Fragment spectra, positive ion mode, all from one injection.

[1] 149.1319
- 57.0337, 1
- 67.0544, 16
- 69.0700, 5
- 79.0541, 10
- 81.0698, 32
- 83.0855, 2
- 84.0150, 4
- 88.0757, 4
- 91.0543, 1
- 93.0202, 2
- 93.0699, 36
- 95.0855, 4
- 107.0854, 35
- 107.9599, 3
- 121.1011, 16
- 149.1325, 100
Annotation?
The ion is C11H17+. Confidence 1.00. RT = 7.0 min.
Fragment ions: m/z 67.0544 C5H7+ loss of C6H10 | m/z 69.0700 C5H9+ loss of C6H8 | m/z 79.0541 C6H7+ loss of C5H10 | m/z 81.0698 C6H9+ loss of C5H8 | m/z 83.0855 C6H11+ loss of C5H6 | m/z 93.0699 C7H9+ loss of C4H8 | m/z 95.0855 C7H11+ loss of C4H6 | m/z 107.0854 C8H11+ loss of C3H6 | m/z 121.1011 C9H13+ loss of C2H4 | m/z 149.1325 precursor

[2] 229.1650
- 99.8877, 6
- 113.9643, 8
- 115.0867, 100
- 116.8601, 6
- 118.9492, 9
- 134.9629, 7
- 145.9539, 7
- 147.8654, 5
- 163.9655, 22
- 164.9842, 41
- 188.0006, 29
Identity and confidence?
The ion is C10H21N4O2+. Confidence 0.99. RT = 7.0 min.
Fragment ions: m/z 115.0867 C5H11N2O+

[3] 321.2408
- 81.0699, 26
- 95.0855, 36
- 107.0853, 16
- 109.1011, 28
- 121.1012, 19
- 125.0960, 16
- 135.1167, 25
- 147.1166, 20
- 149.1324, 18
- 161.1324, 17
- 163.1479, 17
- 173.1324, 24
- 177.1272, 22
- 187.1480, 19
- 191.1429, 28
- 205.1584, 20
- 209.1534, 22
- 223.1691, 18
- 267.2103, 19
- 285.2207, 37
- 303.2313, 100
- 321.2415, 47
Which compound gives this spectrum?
The ion is C20H33O3+. Confidence 1.00. RT = 7.0 min.
Fragment ions: m/z 81.0699 C6H9+ | m/z 95.0855 C7H11+ | m/z 107.0853 C8H11+ | m/z 109.1011 C8H13+ | m/z 121.1012 C9H13+ | m/z 125.0960 C8H13O+ | m/z 135.1167 C10H15+ | m/z 147.1166 C11H15+ | m/z 149.1324 C11H17+ | m/z 161.1324 C12H17+ | m/z 163.1479 C12H19+ | m/z 173.1324 C13H17+ | m/z 177.1272 C12H17O+ | m/z 187.1480 C14H19+ | m/z 191.1429 C13H19O+ | m/z 205.1584 C14H21O+ | m/z 209.1534 C13H21O2+ | m/z 223.1691 C14H23O2+ loss of C6H10O | m/z 267.2103 C20H27+ loss of 3 H2O | m/z 285.2207 C20H29O+ loss of 2 H2O | m/z 303.2313 C20H31O2+ loss of H2O | m/z 321.2415 precursor

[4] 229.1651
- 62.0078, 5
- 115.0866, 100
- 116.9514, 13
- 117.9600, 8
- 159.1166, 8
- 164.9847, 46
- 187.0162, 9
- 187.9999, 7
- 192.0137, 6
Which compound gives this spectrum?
The ion is C10H21N4O2+. Confidence 0.99. RT = 7.1 min.
Fragment ions: m/z 115.0866 C5H11N2O+

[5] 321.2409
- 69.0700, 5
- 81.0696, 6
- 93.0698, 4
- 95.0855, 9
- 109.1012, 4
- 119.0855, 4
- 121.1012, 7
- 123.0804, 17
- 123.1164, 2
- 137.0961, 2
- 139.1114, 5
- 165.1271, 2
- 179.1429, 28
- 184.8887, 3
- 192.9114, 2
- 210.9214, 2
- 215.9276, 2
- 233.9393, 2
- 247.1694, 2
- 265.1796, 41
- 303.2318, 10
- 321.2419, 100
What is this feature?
The ion is C20H33O3+. Confidence 1.00. RT = 7.2 min.
Fragment ions: m/z 69.0700 C5H9+ | m/z 81.0696 C6H9+ | m/z 93.0698 C7H9+ | m/z 95.0855 C7H11+ | m/z 109.1012 C8H13+ | m/z 119.0855 C9H11+ | m/z 121.1012 C9H13+ | m/z 123.0804 C8H11O+ | m/z 123.1164 C9H15+ | m/z 137.0961 C9H13O+ | m/z 139.1114 C9H15O+ | m/z 165.1271 C11H17O+ | m/z 179.1429 C12H19O+ | m/z 247.1694 C16H23O2+ loss of C4H10O | m/z 265.1796 C16H25O3+ loss of C4H8 | m/z 303.2318 C20H31O2+ loss of H2O | m/z 321.2419 precursor

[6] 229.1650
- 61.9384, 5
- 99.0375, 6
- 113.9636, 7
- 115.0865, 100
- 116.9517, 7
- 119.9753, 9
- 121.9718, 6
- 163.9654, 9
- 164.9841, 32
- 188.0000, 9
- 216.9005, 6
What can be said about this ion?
The ion is C10H21N4O2+. Confidence 0.99. RT = 7.2 min.
Fragment ions: m/z 115.0865 C5H11N2O+

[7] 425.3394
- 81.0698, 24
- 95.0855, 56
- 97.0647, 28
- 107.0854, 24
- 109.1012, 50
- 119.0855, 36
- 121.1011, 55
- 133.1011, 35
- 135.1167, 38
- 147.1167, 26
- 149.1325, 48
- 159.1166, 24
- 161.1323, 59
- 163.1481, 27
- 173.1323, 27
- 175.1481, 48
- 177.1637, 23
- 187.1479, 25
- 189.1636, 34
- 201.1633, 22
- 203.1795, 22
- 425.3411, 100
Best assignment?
The ion is C29H45O2+. Confidence 1.00. RT = 7.2 min.
Fragment ions: m/z 81.0698 C6H9+ | m/z 95.0855 C7H11+ | m/z 97.0647 C6H9O+ | m/z 107.0854 C8H11+ | m/z 109.1012 C8H13+ | m/z 119.0855 C9H11+ | m/z 121.1011 C9H13+ | m/z 133.1011 C10H13+ | m/z 135.1167 C10H15+ | m/z 147.1167 C11H15+ | m/z 149.1325 C11H17+ | m/z 159.1166 C12H15+ | m/z 161.1323 C12H17+ | m/z 163.1481 C12H19+ | m/z 173.1323 C13H17+ | m/z 175.1481 C13H19+ | m/z 177.1637 C13H21+ | m/z 187.1479 C14H19+ | m/z 189.1636 C14H21+ | m/z 201.1633 C15H21+ | m/z 203.1795 C15H23+ | m/z 425.3411 precursor

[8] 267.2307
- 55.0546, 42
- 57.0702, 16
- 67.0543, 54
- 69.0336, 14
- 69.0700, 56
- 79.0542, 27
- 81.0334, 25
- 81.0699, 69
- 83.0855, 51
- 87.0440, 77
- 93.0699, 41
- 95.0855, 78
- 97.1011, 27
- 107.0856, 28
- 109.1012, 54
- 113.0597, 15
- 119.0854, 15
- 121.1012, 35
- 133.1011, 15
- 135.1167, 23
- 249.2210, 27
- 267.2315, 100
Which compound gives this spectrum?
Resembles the [M+H-H2O]+ spectrum of FA 18:1 (m/z 265.2526); the precursor differs by +O -CH2. That gives C17H31O2+. The formula is firmer than the structure. RT = 7.3 min.
Fragment ions: m/z 55.0546 C4H7+ | m/z 57.0702 C4H9+ | m/z 67.0543 C5H7+ | m/z 69.0336 C4H5O+ | m/z 69.0700 C5H9+ | m/z 79.0542 C6H7+ | m/z 81.0334 C5H5O+ | m/z 81.0699 C6H9+ | m/z 83.0855 C6H11+ | m/z 87.0440 C4H7O2+ | m/z 93.0699 C7H9+ | m/z 95.0855 C7H11+ | m/z 97.1011 C7H13+ | m/z 107.0856 C8H11+ | m/z 109.1012 C8H13+ | m/z 113.0597 C6H9O2+ | m/z 121.1012 C9H13+ | m/z 135.1167 C10H15+ | m/z 249.2210 C17H29O+ loss of H2O | m/z 267.2315 precursor

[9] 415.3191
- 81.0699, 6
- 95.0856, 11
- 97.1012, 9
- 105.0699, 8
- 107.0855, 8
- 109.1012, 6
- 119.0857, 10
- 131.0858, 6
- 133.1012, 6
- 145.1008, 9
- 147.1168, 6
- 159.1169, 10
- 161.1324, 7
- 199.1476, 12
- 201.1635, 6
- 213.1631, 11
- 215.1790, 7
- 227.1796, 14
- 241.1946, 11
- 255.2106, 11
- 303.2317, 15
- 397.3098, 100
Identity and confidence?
The ion is C27H43O3+. Class: Steroids and steroid derivatives. Confidence 1.00. RT = 7.4 min.
Fragment ions: m/z 81.0699 C6H9+ | m/z 95.0856 C7H11+ | m/z 97.1012 C7H13+ | m/z 105.0699 C8H9+ | m/z 107.0855 C8H11+ | m/z 109.1012 C8H13+ | m/z 119.0857 C9H11+ | m/z 131.0858 C10H11+ | m/z 133.1012 C10H13+ | m/z 145.1008 C11H13+ | m/z 147.1168 C11H15+ | m/z 159.1169 C12H15+ | m/z 161.1324 C12H17+ | m/z 199.1476 C15H19+ | m/z 201.1635 C15H21+ | m/z 213.1631 C16H21+ | m/z 215.1790 C16H23+ | m/z 227.1796 C17H23+ | m/z 241.1946 C18H25+ | m/z 255.2106 C19H27+ | m/z 303.2317 C20H31O2+ | m/z 397.3098 C27H41O2+ loss of H2O

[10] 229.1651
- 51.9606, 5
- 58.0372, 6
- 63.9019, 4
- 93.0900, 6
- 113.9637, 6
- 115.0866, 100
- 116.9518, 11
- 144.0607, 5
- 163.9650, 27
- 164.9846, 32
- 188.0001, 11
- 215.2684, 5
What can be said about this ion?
The ion is C10H21N4O2+. Confidence 0.99. RT = 7.4 min.
Fragment ions: m/z 115.0866 C5H11N2O+

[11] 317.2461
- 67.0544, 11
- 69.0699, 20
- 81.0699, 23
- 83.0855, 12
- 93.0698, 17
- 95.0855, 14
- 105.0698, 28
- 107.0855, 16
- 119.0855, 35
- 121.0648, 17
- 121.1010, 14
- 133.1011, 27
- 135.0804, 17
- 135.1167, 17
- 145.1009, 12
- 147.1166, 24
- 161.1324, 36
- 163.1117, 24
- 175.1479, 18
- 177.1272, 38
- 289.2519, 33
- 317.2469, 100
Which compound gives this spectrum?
The ion is C21H33O2+. Confidence 0.99. RT = 7.4 min.
Fragment ions: m/z 67.0544 C5H7+ | m/z 69.0699 C5H9+ | m/z 81.0699 C6H9+ | m/z 83.0855 C6H11+ | m/z 93.0698 C7H9+ | m/z 95.0855 C7H11+ | m/z 105.0698 C8H9+ | m/z 107.0855 C8H11+ | m/z 119.0855 C9H11+ | m/z 121.0648 C8H9O+ | m/z 121.1010 C9H13+ | m/z 133.1011 C10H13+ | m/z 135.0804 C9H11O+ | m/z 135.1167 C10H15+ | m/z 145.1009 C11H13+ | m/z 147.1166 C11H15+ | m/z 161.1324 C12H17+ | m/z 163.1117 C11H15O+ | m/z 175.1479 C13H19+ | m/z 177.1272 C12H17O+ | m/z 289.2519 C20H33O+ loss of CO | m/z 317.2469 precursor

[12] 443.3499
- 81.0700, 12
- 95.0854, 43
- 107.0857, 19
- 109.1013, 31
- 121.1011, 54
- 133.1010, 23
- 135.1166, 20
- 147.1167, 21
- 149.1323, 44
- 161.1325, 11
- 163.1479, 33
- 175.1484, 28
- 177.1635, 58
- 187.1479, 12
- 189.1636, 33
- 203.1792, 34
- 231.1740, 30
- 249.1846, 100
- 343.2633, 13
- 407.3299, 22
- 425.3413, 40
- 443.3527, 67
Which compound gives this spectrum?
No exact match. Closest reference: Soyaspongenol C, CC1(C)C=CC2(C)CCC3(C)C(=CCC4C5(C)CCC(O)C(C)(CO)C5CCC43C)C2C1 ([M+H]+ 441.3727), shifted by +1.9793 (+O -CH2). So [M+H]+ of C29H46O3. The scaffold is a hypothesis. RT = 7.5 min.
Fragment ions: m/z 81.0700 C6H9+ | m/z 95.0854 C7H11+ | m/z 107.0857 C8H11+ | m/z 109.1013 C8H13+ | m/z 121.1011 C9H13+ | m/z 133.1010 C10H13+ | m/z 135.1166 C10H15+ | m/z 147.1167 C11H15+ | m/z 149.1323 C11H17+ | m/z 161.1325 C12H17+ | m/z 163.1479 C12H19+ | m/z 175.1484 C13H19+ | m/z 177.1635 C13H21+ | m/z 187.1479 C14H19+ | m/z 189.1636 C14H21+ | m/z 203.1792 C15H23+ | m/z 231.1740 C16H23O+ | m/z 249.1846 C16H25O2+ | m/z 425.3413 C29H45O2+ loss of H2O | m/z 443.3527 precursor

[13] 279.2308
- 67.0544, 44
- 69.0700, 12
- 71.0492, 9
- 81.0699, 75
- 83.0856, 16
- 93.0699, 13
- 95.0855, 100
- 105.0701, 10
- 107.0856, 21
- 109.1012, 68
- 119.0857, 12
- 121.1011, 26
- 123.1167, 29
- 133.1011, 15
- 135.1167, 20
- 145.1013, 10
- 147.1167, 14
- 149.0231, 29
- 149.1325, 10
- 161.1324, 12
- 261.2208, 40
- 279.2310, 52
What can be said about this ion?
The ion is C18H31O2+. Class: Fatty Acyls. Confidence 1.00. RT = 7.5 min.
Fragment ions: m/z 67.0544 C5H7+ | m/z 69.0700 C5H9+ | m/z 71.0492 C4H7O+ | m/z 81.0699 C6H9+ | m/z 83.0856 C6H11+ | m/z 93.0699 C7H9+ | m/z 95.0855 C7H11+ | m/z 105.0701 C8H9+ | m/z 107.0856 C8H11+ | m/z 109.1012 C8H13+ | m/z 119.0857 C9H11+ | m/z 121.1011 C9H13+ | m/z 123.1167 C9H15+ | m/z 133.1011 C10H13+ | m/z 135.1167 C10H15+ | m/z 145.1013 C11H13+ | m/z 147.1167 C11H15+ | m/z 149.1325 C11H17+ | m/z 161.1324 C12H17+ | m/z 261.2208 C18H29O+ loss of H2O | m/z 279.2310 precursor

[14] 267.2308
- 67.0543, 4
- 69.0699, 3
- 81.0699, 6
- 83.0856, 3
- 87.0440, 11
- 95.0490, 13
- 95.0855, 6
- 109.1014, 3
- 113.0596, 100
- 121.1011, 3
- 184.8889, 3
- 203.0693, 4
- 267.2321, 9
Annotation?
The ion is C17H31O2+. Confidence 1.00. RT = 7.5 min.
Fragment ions: m/z 67.0543 C5H7+ | m/z 81.0699 C6H9+ | m/z 87.0440 C4H7O2+ | m/z 95.0490 C6H7O+ | m/z 95.0855 C7H11+ | m/z 113.0596 C6H9O2+ | m/z 267.2321 precursor

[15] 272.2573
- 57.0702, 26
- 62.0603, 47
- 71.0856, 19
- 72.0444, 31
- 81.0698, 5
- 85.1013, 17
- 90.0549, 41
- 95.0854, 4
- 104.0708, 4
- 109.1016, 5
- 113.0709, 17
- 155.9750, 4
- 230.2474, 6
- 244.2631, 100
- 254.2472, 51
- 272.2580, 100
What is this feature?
N-acylethanolamine; NAE 14:0; C16H33NO2; [M+H]+. Branching and the place of the chain on the backbone are not determined. RT = 7.5 min.
Fragment ions: m/z 57.0702 C4H9+ | m/z 62.0603 C2H8NO+ | m/z 71.0856 C5H11+ | m/z 72.0444 C3H6NO+ | m/z 81.0698 C6H9+ | m/z 85.1013 C6H13+ | m/z 90.0549 C3H8NO2+ | m/z 95.0854 C7H11+ | m/z 104.0708 C4H10NO2+ | m/z 109.1016 C8H13+ | m/z 230.2474 C14H32NO+ loss of C2H2O | m/z 244.2631 C15H34NO+ loss of CO | m/z 254.2472 C16H32NO+ loss of H2O | m/z 272.2580 precursor

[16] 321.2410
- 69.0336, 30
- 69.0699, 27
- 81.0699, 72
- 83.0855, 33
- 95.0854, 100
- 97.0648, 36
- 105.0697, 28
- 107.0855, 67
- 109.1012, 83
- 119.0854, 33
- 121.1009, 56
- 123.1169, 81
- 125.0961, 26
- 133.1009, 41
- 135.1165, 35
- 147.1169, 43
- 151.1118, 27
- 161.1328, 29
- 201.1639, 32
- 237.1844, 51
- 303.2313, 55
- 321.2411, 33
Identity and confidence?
The ion is C20H33O3+. Confidence 1.00. RT = 7.5 min.
Fragment ions: m/z 69.0336 C4H5O+ | m/z 69.0699 C5H9+ | m/z 81.0699 C6H9+ | m/z 83.0855 C6H11+ | m/z 95.0854 C7H11+ | m/z 97.0648 C6H9O+ | m/z 105.0697 C8H9+ | m/z 107.0855 C8H11+ | m/z 109.1012 C8H13+ | m/z 119.0854 C9H11+ | m/z 121.1009 C9H13+ | m/z 123.1169 C9H15+ | m/z 125.0961 C8H13O+ | m/z 133.1009 C10H13+ | m/z 135.1165 C10H15+ | m/z 147.1169 C11H15+ | m/z 151.1118 C10H15O+ | m/z 161.1328 C12H17+ | m/z 201.1639 C15H21+ | m/z 237.1844 C15H25O2+ loss of C5H8O | m/z 303.2313 C20H31O2+ loss of H2O | m/z 321.2411 precursor

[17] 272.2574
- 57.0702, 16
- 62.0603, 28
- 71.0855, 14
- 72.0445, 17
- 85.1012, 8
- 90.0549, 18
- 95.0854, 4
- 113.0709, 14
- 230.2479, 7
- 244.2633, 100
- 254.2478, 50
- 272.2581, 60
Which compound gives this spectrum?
Ion C16H34NO2+, likely [M+H]+ of C16H33NO2; structure open. Confidence 0.86. RT = 7.6 min.
Fragment ions: m/z 57.0702 C4H9+ | m/z 62.0603 C2H8NO+ | m/z 71.0855 C5H11+ | m/z 72.0445 C3H6NO+ | m/z 85.1012 C6H13+ | m/z 90.0549 C3H8NO2+ | m/z 230.2479 C14H32NO+ loss of C2H2O | m/z 244.2633 C15H34NO+ loss of CO | m/z 254.2478 C16H32NO+ loss of H2O | m/z 272.2581 precursor

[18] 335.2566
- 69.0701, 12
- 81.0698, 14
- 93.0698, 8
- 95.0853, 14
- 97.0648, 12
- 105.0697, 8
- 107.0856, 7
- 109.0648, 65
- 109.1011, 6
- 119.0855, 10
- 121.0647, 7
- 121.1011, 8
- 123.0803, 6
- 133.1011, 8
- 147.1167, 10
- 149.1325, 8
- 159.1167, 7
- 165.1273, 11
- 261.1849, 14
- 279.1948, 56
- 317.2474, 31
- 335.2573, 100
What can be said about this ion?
The ion is C21H35O3+. Confidence 1.00. RT = 7.6 min.
Fragment ions: m/z 69.0701 C5H9+ | m/z 81.0698 C6H9+ | m/z 93.0698 C7H9+ | m/z 95.0853 C7H11+ | m/z 97.0648 C6H9O+ | m/z 105.0697 C8H9+ | m/z 107.0856 C8H11+ | m/z 109.0648 C7H9O+ | m/z 109.1011 C8H13+ | m/z 119.0855 C9H11+ | m/z 121.0647 C8H9O+ | m/z 121.1011 C9H13+ | m/z 123.0803 C8H11O+ | m/z 133.1011 C10H13+ | m/z 147.1167 C11H15+ | m/z 149.1325 C11H17+ | m/z 159.1167 C12H15+ | m/z 165.1273 C11H17O+ | m/z 261.1849 C17H25O2+ loss of C4H10O | m/z 279.1948 C17H27O3+ loss of C4H8 | m/z 317.2474 C21H33O2+ loss of H2O | m/z 335.2573 precursor

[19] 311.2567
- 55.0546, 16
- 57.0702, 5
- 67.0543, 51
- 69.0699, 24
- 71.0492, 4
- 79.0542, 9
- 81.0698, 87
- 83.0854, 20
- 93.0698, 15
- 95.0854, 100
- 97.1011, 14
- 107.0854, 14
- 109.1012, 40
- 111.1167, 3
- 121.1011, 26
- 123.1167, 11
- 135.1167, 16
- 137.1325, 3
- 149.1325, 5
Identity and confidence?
The ion is C19H35O3+. Class: Fatty Acyls. Confidence 1.00. RT = 7.6 min.
Fragment ions: m/z 55.0546 C4H7+ | m/z 57.0702 C4H9+ | m/z 67.0543 C5H7+ | m/z 69.0699 C5H9+ | m/z 79.0542 C6H7+ | m/z 81.0698 C6H9+ | m/z 83.0854 C6H11+ | m/z 93.0698 C7H9+ | m/z 95.0854 C7H11+ | m/z 97.1011 C7H13+ | m/z 107.0854 C8H11+ | m/z 109.1012 C8H13+ | m/z 121.1011 C9H13+ | m/z 123.1167 C9H15+ | m/z 135.1167 C10H15+ | m/z 149.1325 C11H17+

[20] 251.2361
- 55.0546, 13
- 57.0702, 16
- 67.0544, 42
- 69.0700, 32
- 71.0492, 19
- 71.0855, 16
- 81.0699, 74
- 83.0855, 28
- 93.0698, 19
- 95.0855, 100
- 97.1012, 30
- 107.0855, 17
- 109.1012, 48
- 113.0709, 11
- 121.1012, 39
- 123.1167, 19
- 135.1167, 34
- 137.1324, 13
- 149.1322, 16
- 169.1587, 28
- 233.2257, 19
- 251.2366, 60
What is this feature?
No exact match. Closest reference: FA 18:1 ([M+H-H2O]+ 265.2526), shifted by -14.0157 (-CH2). That gives C17H31O+. RT = 7.6 min.
Fragment ions: m/z 55.0546 C4H7+ | m/z 57.0702 C4H9+ | m/z 67.0544 C5H7+ | m/z 69.0700 C5H9+ | m/z 71.0492 C4H7O+ | m/z 71.0855 C5H11+ | m/z 81.0699 C6H9+ | m/z 83.0855 C6H11+ | m/z 93.0698 C7H9+ | m/z 95.0855 C7H11+ | m/z 97.1012 C7H13+ | m/z 107.0855 C8H11+ | m/z 109.1012 C8H13+ | m/z 121.1012 C9H13+ | m/z 123.1167 C9H15+ | m/z 135.1167 C10H15+ | m/z 137.1324 C10H17+ | m/z 149.1322 C11H17+ | m/z 233.2257 C17H29+ loss of H2O | m/z 251.2366 precursor

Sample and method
Organism or sample type: Gorilla gorilla
MS platform: Q Exactive
This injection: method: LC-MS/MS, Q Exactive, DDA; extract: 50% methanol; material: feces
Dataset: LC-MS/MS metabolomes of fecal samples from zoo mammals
Tags: Feces
